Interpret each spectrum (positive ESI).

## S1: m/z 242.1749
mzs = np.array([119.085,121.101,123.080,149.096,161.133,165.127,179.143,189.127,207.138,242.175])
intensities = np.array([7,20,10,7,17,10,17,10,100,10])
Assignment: The ion is C13H24NO3+. Retention time: 789 s.
Peak assignments: 119.085 C9H11+ loss of C4H13NO3; 123.080 C8H11O+ loss of C5H13NO2; 149.096 C10H13O+ loss of C3H11NO2; 161.133 C12H17+ loss of CH7NO3; 165.127 C11H17O+ loss of C2H7NO2; 179.143 C12H19O+ loss of CH5NO2; 189.127 C13H17O+ loss of 2 H2O + NH3; 207.138 C13H19O2+ loss of H2O + NH3; 242.175 C13H24NO3+ precursor

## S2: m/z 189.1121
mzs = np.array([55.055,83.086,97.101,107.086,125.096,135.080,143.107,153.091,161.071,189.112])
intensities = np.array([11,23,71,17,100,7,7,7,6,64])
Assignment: Likely formula C9H16O4 ([M+H]+, ion C9H17O4+). Likely class: Fatty Acyls. Retention time: 792 s.
Candidates for C9H16O4 [M+H]+, with the chance of each: Azelaic acid, O=C(O)CCCCCCCC(=O)O: 25%; 3-ethylheptanedioic acid, CCC(CCCC(=O)O)CC(=O)O: 3%; 3,4-dimethylheptanedioic acid, CC(CCC(=O)O)C(C)CC(=O)O: 3%; something else: 69%
Peak assignments: 55.055 C4H7+ loss of C5H10O4; 83.086 C6H11+ loss of C3H6O4; 97.101 C7H13+ loss of C2H4O4; 107.086 C8H11+ loss of CH6O4; 125.096 C8H13O+ loss of CH2O2 + H2O; 135.080 C9H11O+ loss of 3 H2O; 143.107 C8H15O2+ loss of CH2O2; 153.091 C9H13O2+ loss of 2 H2O; 189.112 C9H17O4+ precursor

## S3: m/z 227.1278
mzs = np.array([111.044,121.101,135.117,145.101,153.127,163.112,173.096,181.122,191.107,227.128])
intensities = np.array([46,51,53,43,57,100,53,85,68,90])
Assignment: The ion is C12H19O4+. Retention time: 794 s.
Peak assignments: 111.044 C6H7O2+ loss of C6H12O2; 135.117 C10H15+ loss of C2H4O4; 145.101 C11H13+ loss of CH6O4; 153.127 C10H17O+ loss of C2H2O3; 163.112 C11H15O+ loss of CH2O2 + H2O; 173.096 C12H13O+ loss of 3 H2O; 181.122 C11H17O2+ loss of CH2O2; 191.107 C12H15O2+ loss of 2 H2O; 227.128 C12H19O4+ precursor

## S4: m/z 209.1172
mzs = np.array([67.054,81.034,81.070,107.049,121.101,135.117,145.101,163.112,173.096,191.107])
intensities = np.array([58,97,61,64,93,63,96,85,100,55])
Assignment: The ion is C12H17O3+. Retention time: 794 s.
Peak assignments: 67.054 C5H7+ loss of C7H10O3; 81.034 C5H5O+ loss of C7H12O2; 81.070 C6H9+ loss of C6H8O3; 107.049 C7H7O+ loss of C5H10O2; 135.117 C10H15+ loss of C2H2O3; 145.101 C11H13+ loss of CH2O2 + H2O; 163.112 C11H15O+ loss of CH2O2; 173.096 C12H13O+ loss of 2 H2O; 191.107 C12H15O2+ loss of H2O

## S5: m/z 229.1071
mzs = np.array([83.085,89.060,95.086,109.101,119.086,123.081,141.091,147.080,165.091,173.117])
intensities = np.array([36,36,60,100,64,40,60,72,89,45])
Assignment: Likely formula C11H16O5 ([M+H]+, ion C11H17O5+). Retention time: 796 s.
Peak assignments: 83.085 C6H11+ loss of C5H6O5; 89.060 C4H9O2+ loss of C7H8O3; 95.086 C7H11+ loss of C4H6O5; 109.101 C8H13+ loss of C3H4O5; 119.086 C9H11+ loss of C2H6O5; 123.081 C8H11O+ loss of C3H6O4; 141.091 C8H13O2+ loss of C3H4O3; 147.080 C10H11O+ loss of CH6O4; 165.091 C10H13O2+ loss of CH2O2 + H2O; 173.117 C9H17O3+ loss of C2O2

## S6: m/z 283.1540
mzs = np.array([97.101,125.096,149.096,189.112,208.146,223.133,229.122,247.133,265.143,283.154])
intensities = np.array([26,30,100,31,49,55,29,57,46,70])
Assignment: The ion is C15H23O5+. Retention time: 799 s.
Peak assignments: 97.101 C7H13+ loss of C8H10O5; 125.096 C8H13O+ loss of C7H10O4; 149.096 C10H13O+ loss of C5H10O4; 189.112 C9H17O4+ loss of C6H6O; 208.146 C13H20O2+•; 223.133 C13H19O3+ loss of C2H4O2; 229.122 C15H17O2+ loss of 3 H2O; 247.133 C15H19O3+ loss of 2 H2O; 265.143 C15H21O4+ loss of H2O; 283.154 C15H23O5+ precursor

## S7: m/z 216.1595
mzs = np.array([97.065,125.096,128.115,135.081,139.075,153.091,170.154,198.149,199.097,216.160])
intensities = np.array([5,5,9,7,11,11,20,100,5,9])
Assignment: Likely formula C11H21NO3 ([M+H]+, ion C11H22NO3+). Retention time: 801 s.
Candidates for C11H21NO3 [M+H]+, with the chance of each: CN(C)C(=O)CCCCCCCC(=O)O (in silico): 19%; something else: 81%
Peak assignments: 97.065 C6H9O+ loss of C5H13NO2; 125.096 C8H13O+ loss of C3H9NO2; 135.081 C9H11O+ loss of C2H11NO2; 139.075 C8H11O2+ loss of C3H11NO; 153.091 C9H13O2+ loss of C2H9NO; 170.154 C10H20NO+ loss of CH2O2; 198.149 C11H20NO2+ loss of H2O; 216.160 C11H22NO3+ precursor

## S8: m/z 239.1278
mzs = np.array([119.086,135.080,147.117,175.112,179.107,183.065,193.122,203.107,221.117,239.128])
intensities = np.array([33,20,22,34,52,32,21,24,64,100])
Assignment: The ion is C13H19O4+. Retention time: 803 s.
Peak assignments: 119.086 C9H11+ loss of C4H8O4; 135.080 C9H11O+ loss of C4H8O3; 147.117 C11H15+ loss of C2H4O4; 175.112 C12H15O+ loss of CH2O2 + H2O; 179.107 C11H15O2+ loss of C2H4O2; 183.065 C9H11O4+ loss of C4H8; 193.122 C12H17O2+ loss of CH2O2; 203.107 C13H15O2+ loss of 2 H2O; 221.117 C13H17O3+ loss of H2O; 239.128 C13H19O4+ precursor

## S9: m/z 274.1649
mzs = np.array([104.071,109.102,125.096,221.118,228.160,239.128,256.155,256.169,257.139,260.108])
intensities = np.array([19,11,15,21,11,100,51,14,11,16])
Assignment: The ion is C13H24NO5+. Retention time: 807 s.
Peak assignments: 109.102 C8H13+ loss of C5H11NO5; 125.096 C8H13O+ loss of C5H11NO4; 221.118 C13H17O3+ loss of 2 H2O + NH3; 228.160 C12H22NO3+ loss of CH2O2; 239.128 C13H19O4+ loss of H2O + NH3; 256.155 C13H22NO4+ loss of H2O; 257.139 C13H21O5+ loss of NH3

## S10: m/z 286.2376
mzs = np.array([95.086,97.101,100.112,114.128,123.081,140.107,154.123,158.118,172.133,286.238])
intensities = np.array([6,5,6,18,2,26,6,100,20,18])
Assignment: Likely formula C16H31NO3 ([M+H]+, ion C16H32NO3+). Retention time: 812 s.
Peak assignments: 95.086 C7H11+ loss of C9H21NO3; 97.101 C7H13+ loss of C9H19NO3; 100.112 C6H14N+ loss of C10H18O3; 114.128 C7H16N+ loss of C9H16O3; 140.107 C8H14NO+ loss of C8H18O2; 154.123 C9H16NO+ loss of C7H16O2; 158.118 C8H16NO2+ loss of C8H16O; 172.133 C9H18NO2+ loss of C7H14O; 286.238 C16H32NO3+ precursor

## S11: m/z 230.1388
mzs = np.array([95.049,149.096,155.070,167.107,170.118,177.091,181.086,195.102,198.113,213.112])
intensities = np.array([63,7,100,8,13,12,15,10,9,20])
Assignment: The ion is C11H20NO4+. Retention time: 812 s.
Peak assignments: 95.049 C6H7O+ loss of C5H13NO3; 149.096 C10H13O+ loss of CH7NO3; 155.070 C8H11O3+ loss of C3H9NO; 167.107 C10H15O2+ loss of CH5NO2; 170.118 C9H16NO2+ loss of C2H4O2; 177.091 C11H13O2+ loss of 2 H2O + NH3; 181.086 C10H13O3+ loss of CH7NO; 195.102 C11H15O3+ loss of H2O + NH3; 198.113 C10H16NO3+ loss of CH4O; 213.112 C11H17O4+ loss of NH3

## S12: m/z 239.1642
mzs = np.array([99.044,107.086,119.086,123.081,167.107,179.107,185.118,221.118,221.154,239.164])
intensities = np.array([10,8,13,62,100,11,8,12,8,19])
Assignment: The ion is C14H23O3+. Retention time: 813 s.
Peak assignments: 99.044 C5H7O2+ loss of C9H16O; 107.086 C8H11+ loss of C6H12O3; 119.086 C9H11+ loss of C5H12O3; 123.081 C8H11O+ loss of C6H12O2; 167.107 C10H15O2+ loss of C4H8O; 179.107 C11H15O2+ loss of C3H8O; 185.118 C10H17O3+ loss of C4H6; 221.154 C14H21O2+ loss of H2O; 239.164 C14H23O3+ precursor

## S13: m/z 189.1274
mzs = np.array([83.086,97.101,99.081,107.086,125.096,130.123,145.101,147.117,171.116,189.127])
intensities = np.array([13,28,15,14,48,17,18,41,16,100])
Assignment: The ion is C13H17O+. Retention time: 815 s.
Peak assignments: 83.086 C6H11+ loss of C7H6O; 97.101 C7H13+ loss of C6H4O; 99.081 C6H11O+ loss of C7H6; 107.086 C8H11+ loss of C5H6O; 125.096 C8H13O+ loss of C5H4; 145.101 C11H13+ loss of C2H4O; 147.117 C11H15+ loss of C2H2O; 171.116 C13H15+ loss of H2O; 189.127 C13H17O+ precursor

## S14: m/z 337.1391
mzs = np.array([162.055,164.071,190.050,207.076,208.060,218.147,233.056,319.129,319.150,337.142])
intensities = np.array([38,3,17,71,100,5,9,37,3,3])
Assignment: The ion is C16H21N2O6+. Retention time: 818 s.
Peak assignments: 162.055 C9H8NO2+ loss of C7H13NO4; 190.050 C10H8NO3+ loss of C6H13NO3; 207.076 C10H11N2O3+ loss of C6H10O3; 208.060 C10H10NO4+ loss of C6H11NO2; 233.056 C11H9N2O4+ loss of C5H12O2; 319.129 C16H19N2O5+ loss of H2O; 337.142 C16H21N2O6+ precursor

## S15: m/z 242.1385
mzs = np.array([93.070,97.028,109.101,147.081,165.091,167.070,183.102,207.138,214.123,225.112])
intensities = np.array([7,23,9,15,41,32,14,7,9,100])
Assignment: The ion is C12H20NO4+. Retention time: 820 s.
Peak assignments: 93.070 C7H9+ loss of C5H11NO4; 97.028 C5H5O2+ loss of C7H15NO2; 109.101 C8H13+ loss of C4H7NO4; 147.081 C10H11O+ loss of C2H9NO3; 165.091 C10H13O2+ loss of C2H7NO2; 167.070 C9H11O3+ loss of C3H9NO; 183.102 C10H15O3+ loss of C2H5NO; 225.112 C12H17O4+ loss of NH3

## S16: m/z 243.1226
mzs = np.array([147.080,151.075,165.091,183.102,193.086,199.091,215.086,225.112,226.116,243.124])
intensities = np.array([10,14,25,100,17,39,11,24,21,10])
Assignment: The ion is C12H19O5+. Another ion of the same compound would help confirm this. Retention time: 820 s.
Peak assignments: 147.080 C10H11O+ loss of C2H8O4; 151.075 C9H11O2+ loss of C3H8O3; 165.091 C10H13O2+ loss of C2H6O3; 183.102 C10H15O3+ loss of C2H4O2; 193.086 C11H13O3+ loss of CH6O2; 225.112 C12H17O4+ loss of H2O; 243.124 C12H19O5+ precursor

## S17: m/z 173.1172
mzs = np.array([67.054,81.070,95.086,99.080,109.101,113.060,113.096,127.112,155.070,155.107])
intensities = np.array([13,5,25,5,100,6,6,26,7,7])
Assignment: Level 3: related to FA 9:2, with +H2O (+18.0106 Da). That gives C9H17O3+. The link is tentative. Retention time: 821 s.
Peak assignments: 67.054 C5H7+ loss of C4H10O3; 81.070 C6H9+ loss of C3H8O3; 95.086 C7H11+ loss of C2H6O3; 99.080 C6H11O+ loss of C3H6O2; 109.101 C8H13+ loss of CH2O2 + H2O; 113.060 C6H9O2+ loss of C3H8O; 113.096 C7H13O+ loss of C2H4O2; 127.112 C8H15O+ loss of CH2O2; 155.107 C9H15O2+ loss of H2O

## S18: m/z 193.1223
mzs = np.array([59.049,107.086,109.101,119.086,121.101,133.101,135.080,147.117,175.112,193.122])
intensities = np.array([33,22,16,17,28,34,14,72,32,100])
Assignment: The ion is C12H17O2+. Retention time: 821 s.
Peak assignments: 59.049 C3H7O+ loss of C9H10O; 107.086 C8H11+ loss of C4H6O2; 109.101 C8H13+ loss of C4H4O2; 119.086 C9H11+ loss of C3H6O2; 133.101 C10H13+ loss of C2H4O2; 135.080 C9H11O+ loss of C3H6O; 147.117 C11H15+ loss of CH2O2; 175.112 C12H15O+ loss of H2O; 193.122 C12H17O2+ precursor

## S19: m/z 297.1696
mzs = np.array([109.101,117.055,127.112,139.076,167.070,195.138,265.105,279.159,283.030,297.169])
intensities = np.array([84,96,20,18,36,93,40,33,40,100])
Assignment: The ion is C16H25O5+. Retention time: 826 s.
Peak assignments: 109.101 C8H13+ loss of C8H12O5; 117.055 C5H9O3+ loss of C11H16O2; 127.112 C8H15O+ loss of C8H10O4; 139.076 C8H11O2+ loss of C8H14O3; 167.070 C9H11O3+ loss of C7H14O2; 195.138 C12H19O2+ loss of C4H6O3; 279.159 C16H23O4+ loss of H2O; 297.169 C16H25O5+ precursor

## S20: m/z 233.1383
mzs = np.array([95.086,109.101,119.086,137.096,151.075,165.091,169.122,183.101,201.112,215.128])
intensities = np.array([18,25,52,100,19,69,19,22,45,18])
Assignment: Likely formula C11H20O5 ([M+H]+, ion C11H21O5+). Retention time: 827 s.
Peak assignments: 95.086 C7H11+ loss of C4H10O5; 109.101 C8H13+ loss of C3H8O5; 119.086 C9H11+ loss of C2H10O5; 137.096 C9H13O+ loss of C2H8O4; 151.075 C9H11O2+ loss of C2H10O3; 165.091 C10H13O2+ loss of CH8O3; 169.122 C10H17O2+ loss of CH2O2 + H2O; 183.101 C10H15O3+ loss of CH6O2; 201.112 C10H17O4+ loss of CH4O; 215.128 C11H19O4+ loss of H2O

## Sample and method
Listed for the study as a whole: Synechococcus, environmental samples
Mass spectrometer: Q Exactive HF
Preparation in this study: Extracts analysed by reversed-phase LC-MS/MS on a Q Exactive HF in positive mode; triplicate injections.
Method: positive mode LC-MS/MS, Q Exactive HF
Material: algae extract
Title: DOM Interlab-LCMS 2021 - Lab24
Accession: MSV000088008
